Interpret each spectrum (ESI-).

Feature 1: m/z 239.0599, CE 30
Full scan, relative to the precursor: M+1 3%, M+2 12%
  68.0249  25
  74.9907  16
  91.0220  73 = C3H7OS-
  93.0012  12
  223.0284  999 = C7H11O6S- (CH4 lost)
  224.0287  68
  239.0607  14 = C8H15O6S- precursor
Result: Level 4: C8H16O6S | [M-H]-. Eluted at 12.0 min.

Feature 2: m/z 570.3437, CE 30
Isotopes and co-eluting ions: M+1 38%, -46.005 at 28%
  59.0163  7
  61.9883  6
  72.0089  8
  74.0248  36 = C2H4NO2-
  84.9550  7
  96.9604  8
  119.0501  62 = C8H7O-
  163.0401  49 = C9H7O3-
  171.8748  6
  180.0667  479 = C9H10NO3-
  181.0706  13
  316.2495  7
  448.0707  7
  464.3028  20 = C26H42NO6-
  478.8967  7
  524.3324  8
  526.3522  57 = C32H48NO5- (CO2 lost)
  527.3627  8
  570.3441  999 = C33H48NO7- precursor
Result: The ion is C33H48NO7-. Eluted at 11.8 min.

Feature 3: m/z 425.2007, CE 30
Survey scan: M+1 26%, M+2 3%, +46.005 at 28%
  61.9883  8
  68.9849  25
  79.9573  17
  96.9600  682 = HO4S-
  309.1321  10
  425.2004  999 = C22H33O6S- precursor
Result: Ion C22H33O6S-, likely [M-H]- of C22H34O6S; structure open. Eluted at 12.0 min.

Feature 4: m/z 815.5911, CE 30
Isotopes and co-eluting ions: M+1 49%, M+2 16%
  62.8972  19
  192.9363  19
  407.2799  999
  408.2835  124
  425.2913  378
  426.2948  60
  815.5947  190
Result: Unknown. Eluted at 12.0 min.

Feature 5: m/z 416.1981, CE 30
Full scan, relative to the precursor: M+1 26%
  59.0138  49 = C2H3O2-
  61.9883  67
  116.0502  252 = C8H6N-
  120.0823  54 = C8H10N-
  149.1514  49
  215.1192  163 = C13H15N2O-
  240.1264  72
  255.1503  999 = C16H19N2O-
  287.1400  784 = C16H19N2O3-
  287.1703  68
  416.2036  103
Result: Ion C25H26N3O3-, likely [M-H]- of C25H27N3O3; structure open. Eluted at 12.3 min.

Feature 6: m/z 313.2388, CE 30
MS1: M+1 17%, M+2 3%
  79.9572  10
  82.0919  9
  169.1242  53 = C10H17O2-
  220.9317  10
  233.0612  84
  234.0648  15
  277.2169  15 = C18H29O2- (2 H2O lost)
  295.2278  106 = C18H31O3- (H2O lost)
  296.2312  16
  313.2386  999 = C18H33O4- precursor
Result: The ion is C18H33O4-. Eluted at 12.0 min.

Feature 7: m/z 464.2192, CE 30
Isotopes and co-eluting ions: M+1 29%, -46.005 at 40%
  54.0285  85
  68.0262  578
  81.8811  93
  96.9600  746
  111.8794  93
  116.0504  185 = C8H6N-
  120.0818  944 = C8H10N-
  124.0766  527 = C7H10NO-
  164.0718  408 = C9H10NO2-
  257.1668  276 = C16H21N2O-
  289.1558  999 = C16H21N2O3-
  290.1602  113
  312.3731  95
  418.2119  536
Result: The ion is C26H30N3O5-. Eluted at 11.9 min.

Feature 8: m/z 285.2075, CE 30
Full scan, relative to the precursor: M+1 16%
  125.0970  12 = C8H13O-
  141.1285  9 = C9H17O-
  239.2031  11
  275.7525  7
  285.2072  999 = C16H29O4- precursor
Result: The ion is C16H29O4-. Eluted at 11.8 min.

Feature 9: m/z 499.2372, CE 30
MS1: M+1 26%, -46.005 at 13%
  79.9573  188
  96.9599  78 = HO4S-
  136.0524  42 = C8H8O2-•
  149.0606  167 = C9H9O2-
  153.0446  20
  165.0563  24 = C9H9O3-
  167.1610  21
  229.0179  160 = C9H9O5S-
  419.2802  234 = C25H39O5- (SO3 lost)
  420.2820  24
  451.8618  21
  499.2365  999 = C25H39O8S- precursor
Result: The ion is C25H39O8S-. Eluted at 12.0 min.

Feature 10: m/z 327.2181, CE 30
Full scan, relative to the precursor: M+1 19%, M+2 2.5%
  57.0344  10 = C3H5O-
  102.9488  22
  111.0815  6
  146.9384  24
  157.0874  7 = C8H13O3-
  169.1228  7 = C10H17O2-
  177.1655  7 = C13H21-
  185.1183  6
  190.9286  14
  209.1183  29 = C12H17O3-
  247.1804  7
  247.2066  150 = C17H27O- (CH4O4 lost)
  248.2100  7
  265.2176  11 = C17H29O2- (CH2O3 lost)
  273.1867  19 = C18H25O2- (3 H2O lost)
  283.2284  8 = C17H31O3- (CO2 lost)
  291.1643  8
  291.1966  135 = C18H27O3- (2 H2O lost)
  292.1993  11
  309.2075  152 = C18H29O4- (H2O lost)
  309.2437  6
  310.2121  10
  327.2179  999 = C18H31O5- precursor
Result: Ion C18H31O5-, likely [M-H]- of C18H32O5; structure open. Eluted at 11.9 min.
Chance of each structure for C18H32O5 [M-H]-: CCCCCC(O)C1C=CC(CCCCCCCC(=O)O)OO1, p=0.08; none of these, p=0.92

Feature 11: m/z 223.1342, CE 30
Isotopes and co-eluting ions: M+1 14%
  102.9324  14
  141.0451  12
  151.0398  28 = C8H7O3- (C5H12 lost)
  162.8389  14
  164.8358  52
  166.0634  559 = C9H10O3-•
  167.0694  31
  176.8367  32
  195.1389  545 = C12H19O2- (CO lost)
  196.1426  21
  223.1338  999 = C13H19O3- precursor
Result: Ion C13H19O3-, likely [M-H]- of C13H20O3; structure open. Eluted at 12.2 min.

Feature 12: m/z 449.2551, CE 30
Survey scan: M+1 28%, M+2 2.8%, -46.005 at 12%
  67.9304  12
  67.9342  42
  69.0346  16
  403.2489  999 = C24H35O5- (CH2O2 lost)
  404.2520  107
  421.2567  28
Result: The ion is C25H37O7-. Likely class: Steroids and steroid derivatives. Eluted at 11.9 min.

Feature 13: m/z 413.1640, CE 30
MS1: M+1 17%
  79.9574  203
  80.9651  8
  96.9599  27 = HO4S-
  129.1539  6
  136.0530  24 = C8H8O2-•
  149.0607  138 = C9H9O2-
  165.0553  23 = C9H9O3-
  183.1394  8 = C11H19O2-
  195.1332  7
  214.9256  7
  229.0178  194 = C9H9O5S-
  229.0406  10
  230.0227  7
  315.1991  9
  320.3739  7
  333.1704  10 = C19H25O5- (CH4O2S lost)
  333.2077  121 = C20H29O4- (SO3 lost)
  334.2115  8
  413.1640  999 = C20H29O7S- precursor
Result: Ion C20H29O7S-, likely [M-H]- of C20H30O7S; structure open. Eluted at 12.0 min.

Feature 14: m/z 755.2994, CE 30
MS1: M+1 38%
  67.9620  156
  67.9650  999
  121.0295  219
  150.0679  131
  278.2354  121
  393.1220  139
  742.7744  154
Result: Unknown. Eluted at 11.7 min.

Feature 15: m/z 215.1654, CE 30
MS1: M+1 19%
  61.9881  19
  71.0503  107 = C4H7O-
  102.8596  14
  122.8942  128
  127.1127  79 = C8H15O- (C4H8O2 lost)
  136.9092  21
  141.1286  112 = C9H17O- (C3H6O2 lost)
  144.0088  40
  169.1598  276 = C11H21O- (CH2O2 lost)
  186.8977  131
  197.1549  45 = C12H21O2- (H2O lost)
  213.1492  33
  215.1653  999 = C12H23O3- precursor
Result: The ion is C12H23O3-. Eluted at 12.3 min.

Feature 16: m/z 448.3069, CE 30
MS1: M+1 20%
  73.0295  9
  74.0247  444 = C2H4NO2-
  112.0777  9
  192.9852  6
  384.2904  7
  386.3073  30 = C25H40NO2- (CH2O3 lost)
  448.3069  999 = C26H42NO5- precursor
Result: [M-H]- of C26H43NO5: Glycoursodeoxycholic acid, CC(CCC(=O)NCC(=O)O)C1CCC2C3C(O)CC4CC(O)CCC4(C)C3CCC12C, or an isomer much like it. Likely class: Steroids and steroid derivatives. Eluted at 12.3 min.
Chance of each structure for C26H43NO5 [M-H]-: glycodeoxycholic acid, CC(CCC(=O)NCC(=O)O)C1CCC2C3CCC4CC(O)CCC4(C)C3CC(O)C12C, p=0.30; Glycoursodeoxycholic acid, CC(CCC(=O)NCC(=O)O)C1CCC2C3C(O)CC4CC(O)CCC4(C)C3CCC12C, p=0.14; Glycohyodeoxycholic acid, CC(CCC(=O)NCC(=O)O)C1CCC2C3CC(O)C4CC(O)CCC4(C)C3CCC12C, p=0.07; none of these, p=0.49

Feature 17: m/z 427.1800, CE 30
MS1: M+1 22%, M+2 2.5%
  79.9574  430
  80.9650  34 = HO3S-
  83.0671  12
  96.9598  29 = HO4S-
  150.0687  20
  163.0764  79 = C10H11O2-
  193.1053  10
  235.8680  12
  243.0333  38 = C10H11O5S-
  347.2229  101 = C21H31O4- (SO3 lost)
  427.1791  999 = C21H31O7S- precursor
Result: Ion C21H31O7S-, likely [M-H]- of C21H32O7S; structure open. Eluted at 12.1 min.
Chance of each structure for C21H32O7S [M-H]-: Cc1c(C)c2c(c(C)c1OS(=O)(=O)O)CCC(C)(CCCC(C)CCC(=O)O)O2 (in silico), p=0.19; none of these, p=0.81

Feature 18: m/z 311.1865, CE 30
  53.9200  43
  54.9397  44
  139.8259  49
  183.0118  132
  194.0193  62
  267.1965  999 = C16H27O3- (CO2 lost)
  275.1653  58 = C17H23O3- (2 H2O lost)
  293.1767  299 = C17H25O4- (H2O lost)
Result: Ion C17H27O5-, likely [M-H]- of C17H28O5; structure open. Eluted at 12.2 min.
Chance of each structure for C17H28O5 [M-H]-: 11-(2-hydroxy-3,4-dimethyl-5-oxofuran-2-yl)undecanoic acid, CC1=C(C)C(O)(CCCCCCCCCCC(=O)O)OC1=O, p=0.35; none of these, p=0.65

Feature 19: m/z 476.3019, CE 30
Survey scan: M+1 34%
  52.9206  21
  61.9884  505
  78.9588  19
  84.0091  999 = C3H2NO2-
  96.9601  18
  167.9331  18
  335.3038  17
  391.2876  19
  392.2870  23
  408.2841  217
Result: The ion is C27H42NO6-. Another ion of the same compound would help confirm this. Eluted at 12.3 min.

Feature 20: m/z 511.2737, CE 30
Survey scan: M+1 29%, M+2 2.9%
  56.9218  11
  68.0898  39
  96.9600  161 = HO4S-
  127.0024  7
  184.8633  6
  275.7120  8
  290.1755  7
  367.0607  7
  377.2694  45 = C23H37O4-
  389.2684  10 = C24H37O4-
  407.2805  127 = C24H39O5-
  408.2813  16
  465.3238  8
  467.3308  13
  511.2726  999 = C27H43O7S- precursor
Result: Ion C27H43O7S-, likely [M-H]- of C27H44O7S; structure open. Likely class: Steroids and steroid derivatives. Eluted at 12.0 min.
Chance of each structure for C27H44O7S [M-H]-: eurysterol B sulfonic acid, CC(C)CC=CC(C)C1CCC2C1(C)CCC1C23CC(O)C2(O)CC(OS(=O)(=O)O)CCC12CO3, p=0.34; CC(C)C(O)C(=O)CC(C)C1CCC2C3CC(O)C4CC(OS(=O)(=O)O)CCC4(C)C3=CCC12C, p=0.11; CC(C)CC(=O)CC(C)(O)C1CCC2C3CC(O)C4CC(OS(=O)(=O)O)CCC4(C)C3=CCC21C, p=0.10; CC(C)CC1OC1C(C)C1CCC2C3=CCC4C(OS(=O)(=O)O)C(O)C(O)CC4(C)C3CCC21C, p=0.08; none of these, p=0.37

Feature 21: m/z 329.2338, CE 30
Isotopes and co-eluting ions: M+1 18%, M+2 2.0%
  52.0318  7
  68.0558  43
  115.0400  8 = C5H7O3-
  155.0599  7
  207.8051  6
  249.2225  142 = C17H29O- (CH4O4 lost)
  265.2167  25 = C17H29O2- (CH2O2 + H2O lost)
  267.2330  53 = C17H31O2- (CH2O3 lost)
  285.2421  8
  293.2124  105 = C18H29O3- (2 H2O lost)
  311.2229  177 = C18H31O4- (H2O lost)
  312.2249  11
  329.2335  999 = C18H33O5- precursor
Result: Ion C18H33O5-, likely [M-H]- of C18H34O5; structure open. Eluted at 12.2 min.

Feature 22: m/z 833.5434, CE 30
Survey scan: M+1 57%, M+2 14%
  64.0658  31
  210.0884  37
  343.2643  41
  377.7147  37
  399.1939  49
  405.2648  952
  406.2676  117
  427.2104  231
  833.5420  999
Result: Not annotated. Eluted at 11.8 min.

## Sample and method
MS platform: Thermo Scientific Q Exactive Plus
